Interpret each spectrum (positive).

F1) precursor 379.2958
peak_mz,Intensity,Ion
72.0811,100,C4H10N+
89.1075,33,C4H13N2+
361.2860,29,C22H37N2O2+
379.2990,25,C22H39N2O3+ (precursor)
81.0701,9,C6H9+
98.0603,8,C5H8NO+
93.0701,8,C7H9+
86.0965,8,C5H12N+
133.9229,7,
193.9384,6,
Which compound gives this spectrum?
The ion is C22H39N2O3+. It comes off at 3.8 min.
Candidates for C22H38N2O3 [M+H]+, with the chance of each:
0.06 CCCCCC(O)C=CC1CCC(=O)C1CC=CCC(=O)NCCCCN (in silico)
0.94 none of these

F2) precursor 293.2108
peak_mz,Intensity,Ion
151.1120,100,C10H15O+
293.2104,64,C18H29O3+ (precursor)
137.0599,48,C8H9O2+
95.0490,42,C6H7O+
275.2014,27,C18H27O2+
81.0702,20,C6H9+
115.0868,18,
168.1014,15,
133.1013,11,C10H13+
93.0702,10,C7H9+
67.0546,9,C5H7+
177.1286,9,C12H17O+
107.0857,9,C8H11+
95.0854,9,C7H11+
131.0857,8,C10H11+
71.0859,8,C5H11+
121.1014,8,C9H13+
223.1338,8,C13H19O3+
91.0544,8,C7H7+
119.0858,7,C9H11+
105.0706,7,C8H9+
152.1154,7,
109.1013,6,C8H13+
165.1280,6,C11H17O+
163.1118,6,C11H15O+
99.0807,6,C6H11O+
147.1178,5,C11H15+
149.0962,5,C10H13O+
79.0542,5,C6H7+
227.2427,5,
69.0702,5,C5H9+
84.0815,4,
55.0546,4,C4H7+
83.9213,4,
Which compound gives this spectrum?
The ion is C18H29O3+. It comes off at 3.9 min.

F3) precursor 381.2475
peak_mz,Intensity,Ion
59.0497,100,C3H7O+
131.0705,68,C6H11O3+
103.0756,11,C5H11O2+
117.0914,6,C6H13O2+
Identity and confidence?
C18H37O8+; most likely C18H36O8 as [M+H]+. No structure assigned. Class: Organooxygen compounds. It comes off at 3.8 min.
Candidates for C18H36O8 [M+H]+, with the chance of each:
0.18 CC(O)COC(C)COC(C)COC(C)COC(C)COC(C)C(=O)O (in silico)
0.05 CC(O)COC(C)COC(C)COC(C)C(=O)OC(C)COC(C)CO
0.03 CC(O)COC(C)COC(C)COC(C)COC(C)COCCC(=O)O
0.74 none of these

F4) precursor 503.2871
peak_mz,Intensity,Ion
213.1600,100,C11H21N2O2+
116.0707,68,C5H10NO2+
263.1395,64,C14H19N2O3+
241.1551,50,C12H21N2O3+
120.0807,44,C8H10N+
86.0965,41,C5H12N+
169.1339,41,C9H17N2O+
131.0701,33,C6H11O3+
59.0497,20,C3H7O+
112.1123,10,C7H14N+
197.1289,9,C10H17N2O2+
70.0654,8,C4H8N+
388.2237,8,C21H30N3O4+
127.0870,6,C6H11N2O+
242.1579,6,
133.0860,5,
390.1442,4,
208.9265,4,
356.2298,4,
329.1823,4,C14H25N4O5+
84.0809,4,
93.0000,4,
98.9133,4,
Best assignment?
The ion is C26H39N4O6+. It comes off at 3.6 min.

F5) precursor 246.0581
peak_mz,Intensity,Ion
246.0585,100,C13H12NO2S+ (precursor)
212.0706,29,C13H10NO2+
204.0479,21,C11H10NOS+
228.0478,19,C13H10NOS+
213.0779,8,C13H11NO2+•
173.0839,5,C11H11NO+•
159.0804,5,C11H11O+
229.0316,5,C13H9O2S+
145.0651,4,C10H9O+
231.0345,4,C12H9NO2S+•
176.0532,4,C10H10NS+
201.0372,2,C12H9OS+
198.0558,2,C12H8NO2+
184.0761,2,C12H10NO+
177.0372,2,C10H9OS+
86.0968,2,
70.0655,2,
160.0754,1,C10H10NO+
186.0918,1,C12H12NO+
131.0857,1,C10H11+
141.0698,1,
Which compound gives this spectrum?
C13H12NO2S+; most likely C13H11NO2S as [M+H]+. No structure assigned. It comes off at 3.8 min.

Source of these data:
Organism: Mus musculus
Acquired on: Q Exactive
Extract: methanol-water (1:1)
Method: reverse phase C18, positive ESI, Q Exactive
Title: ABX 3D Mouse Plates 1-16
